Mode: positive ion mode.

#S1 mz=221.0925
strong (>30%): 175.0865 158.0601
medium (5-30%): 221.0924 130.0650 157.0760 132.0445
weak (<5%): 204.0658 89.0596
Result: Ion C11H13N2O3+, likely [M+H]+ of C11H12N2O3; structure open. (p = 0.97). Observed at 54 s.
Fragment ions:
130.0650 C9H8N+ loss of C2H5NO3
132.0445 C8H6NO+ loss of C3H7NO2
157.0760 C10H9N2+ loss of CH2O2 + H2O
158.0601 C10H8NO+ loss of CH5NO2
175.0865 C10H11N2O+ loss of CH2O2
221.0924 C11H13N2O3+ (precursor)
Chance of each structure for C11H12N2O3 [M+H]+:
0.60 Oxindolylalanine, NC(CC1C(=O)Nc2ccccc21)C(=O)O
0.04 O=C(O)C1CC2c3ccccc3NOC2N1
0.04 2-(3-amino-2-oxo-3,4-dihydro-1H-quinolin-4-yl)acetic acid, NC1C(=O)Nc2ccccc2C1CC(=O)O
0.03 O=C(O)C1CC2(O)c3ccccc3NC2N1
0.29 something else

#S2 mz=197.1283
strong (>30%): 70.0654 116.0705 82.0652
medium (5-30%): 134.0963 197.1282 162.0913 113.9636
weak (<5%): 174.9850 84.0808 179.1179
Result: Ion formula C10H17N2O2+; adduct and structure open. (p = 1.00). Observed at 56 s.
Fragment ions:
70.0654 C4H8N+ loss of C6H9NO2
82.0652 C5H8N+ loss of C5H9NO2
116.0705 C5H10NO2+ loss of C5H7N
134.0963 C9H12N+ loss of CH5NO2
162.0913 C10H12NO+ loss of H2O + NH3
197.1282 C10H17N2O2+ (precursor)

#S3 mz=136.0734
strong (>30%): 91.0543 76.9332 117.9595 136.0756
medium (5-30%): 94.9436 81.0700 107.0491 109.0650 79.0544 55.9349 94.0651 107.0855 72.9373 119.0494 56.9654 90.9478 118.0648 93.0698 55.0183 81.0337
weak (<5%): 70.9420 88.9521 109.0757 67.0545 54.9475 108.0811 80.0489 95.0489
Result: Ion formula C8H10NO+; adduct and structure open. (p = 0.92). Observed at 60 s.
Fragment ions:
55.0183 C3H3O+ loss of C5H7N
79.0544 C6H7+ loss of C2H3NO
81.0337 C5H5O+ loss of C3H5N
81.0700 C6H9+ loss of C2HNO
91.0543 C7H7+ loss of CH3NO
93.0698 C7H9+ loss of HNCO
94.0651 C6H8N+ loss of C2H2O
107.0491 C7H7O+ loss of CH3N
109.0650 C7H9O+ loss of HCN
118.0648 C8H8N+ loss of H2O
119.0494 C8H7O+ loss of NH3
136.0756 C8H10NO+ (precursor)

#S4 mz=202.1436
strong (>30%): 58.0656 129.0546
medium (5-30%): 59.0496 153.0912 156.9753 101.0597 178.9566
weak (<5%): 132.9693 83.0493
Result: Ion formula C10H20NO3+; adduct and structure open. (p = 0.99). Observed at 60 s.
Fragment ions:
58.0656 C3H8N+ loss of C7H12O3
59.0496 C3H7O+ loss of C7H13NO2
101.0597 C5H9O2+ loss of C5H11NO
129.0546 C6H9O3+ loss of C4H11N
153.0912 C9H13O2+ loss of CH7NO

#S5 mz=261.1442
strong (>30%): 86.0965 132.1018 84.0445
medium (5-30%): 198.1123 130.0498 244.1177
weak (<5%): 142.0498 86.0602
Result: Neutral formula C11H20N2O5 ([M+H]+); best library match gamma-Glutamylleucine, SMILES CC(C)CC(NC(=O)CCC(N)C(=O)O)C(=O)O. Isomers are not excluded. Observed at 62 s.
Fragment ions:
84.0445 C4H6NO+ loss of C7H15NO4
86.0602 C4H8NO+ loss of C7H13NO4
86.0965 C5H12N+ loss of C6H9NO5
130.0498 C5H8NO3+ loss of C6H13NO2
132.1018 C6H14NO2+ loss of C5H7NO3
142.0498 C6H8NO3+ loss of C5H13NO2
198.1123 C10H16NO3+ loss of CH5NO2
244.1177 C11H18NO5+ loss of NH3

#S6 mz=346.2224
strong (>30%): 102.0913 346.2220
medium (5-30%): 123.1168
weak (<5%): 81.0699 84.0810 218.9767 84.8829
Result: Ion C17H32NO6+, likely [M+H]+ of C17H31NO6; structure open. (p = 0.98). Observed at 64 s.
Fragment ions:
81.0699 C6H9+
84.0810 C5H10N+
102.0913 C5H12NO+
123.1168 C9H15+
346.2220 C17H32NO6+ (precursor)
Chance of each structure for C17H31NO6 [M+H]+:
0.16 CC1(C)CC(OC(=O)CCC(=O)OCCO)CC(C)(C)N1CCO (in silico)
0.05 CC1(C)CC(OCCOC(=O)CCC(=O)O)CC(C)(C)N1CCO (in silico)
0.79 something else

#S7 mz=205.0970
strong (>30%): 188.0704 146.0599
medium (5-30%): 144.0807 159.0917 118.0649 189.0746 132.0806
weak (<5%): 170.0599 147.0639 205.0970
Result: C11H12N2O2, seen as [M+H]+. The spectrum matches Tryptophan, NC(Cc1c[nH]c2ccccc12)C(=O)O (MSI level 2). The spectrum does not separate it from O=C(O)CNCc1c[nH]c2ccccc12. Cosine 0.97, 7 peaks. Observed at 67 s.
Fragment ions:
118.0649 C8H8N+ loss of C3H5NO2
132.0806 C9H10N+ loss of C2H3NO2
144.0807 C10H10N+ loss of CH3NO2
146.0599 C9H8NO+ loss of C2H5NO
159.0917 C10H11N2+ loss of CH2O2
170.0599 C11H8NO+ loss of H2O + NH3
188.0704 C11H10NO2+ loss of NH3
205.0970 C11H13N2O2+ (precursor)

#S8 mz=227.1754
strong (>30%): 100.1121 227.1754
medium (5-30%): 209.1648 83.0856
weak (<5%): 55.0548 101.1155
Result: Ion formula C12H23N2O2+; adduct and structure open. (p = 1.00). Observed at 72 s.
Fragment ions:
55.0548 C4H7+ loss of C8H16N2O2
83.0856 C6H11+ loss of C6H12N2O2
100.1121 C6H14N+ loss of C6H9NO2
209.1648 C12H21N2O+ loss of H2O
227.1754 C12H23N2O2+ (precursor)

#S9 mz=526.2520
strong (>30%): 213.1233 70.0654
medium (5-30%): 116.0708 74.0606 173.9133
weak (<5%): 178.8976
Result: Ion formula C23H36N5O9+; adduct and structure open. (p = 0.96). Observed at 84 s.
Fragment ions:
70.0654 C4H8N+
74.0606 C3H8NO+
116.0708 C5H10NO2+
213.1233 C10H17N2O3+

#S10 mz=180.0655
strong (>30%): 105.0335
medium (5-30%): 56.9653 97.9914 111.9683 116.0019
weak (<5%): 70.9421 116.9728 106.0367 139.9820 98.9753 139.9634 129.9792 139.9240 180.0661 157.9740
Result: Ion formula C9H10NO3+; adduct and structure open. (p = 0.99). Observed at 92 s.
Fragment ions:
105.0335 C7H5O+ loss of C2H5NO2
180.0661 C9H10NO3+ (precursor)

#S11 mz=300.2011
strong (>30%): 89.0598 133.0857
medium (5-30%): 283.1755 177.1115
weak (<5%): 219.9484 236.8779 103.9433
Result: C12H26O7, seen as [M+NH4]+; assigned to Hexaethylene glycol, OCCOCCOCCOCCOCCOCCO. (p = 0.94). Observed at 104 s.
Fragment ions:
89.0598 C4H9O2+ from *CCOCCO
133.0857 C6H13O3+ from *CCOCCOCCO
283.1755 C12H27O7+ loss of NH3
Chance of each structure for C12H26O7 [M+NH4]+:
0.94 Hexaethylene glycol, OCCOCCOCCOCCOCCOCCO
0.06 something else

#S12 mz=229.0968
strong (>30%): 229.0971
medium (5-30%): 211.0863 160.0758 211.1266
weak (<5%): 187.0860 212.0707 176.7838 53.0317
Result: Ion C13H13N2O2+, likely [M+H]+ of C13H12N2O2; structure open. (p = 0.86). Observed at 117 s.
Fragment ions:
160.0758 C10H10NO+ loss of C3H3NO
187.0860 C11H11N2O+ loss of C2H2O
211.0863 C13H11N2O+ loss of H2O
212.0707 C13H10NO2+ loss of NH3
229.0971 C13H13N2O2+ (precursor)

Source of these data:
Organism: Mus musculus
Instrument: Q Exactive
Study design: Mouse serum metabolomics comparing sleep-deprived mice with controls. Serum was collected at necropsy and analysed by untargeted LC-MS/MS in positive mode.
Health: healthy
Treatment: control (no sleep deprivation)
Extract: methanol-water (4:1)
Method: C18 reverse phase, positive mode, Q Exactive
Strain: C57BL/6N
Material: serum
Project: ONR Primary - plasma
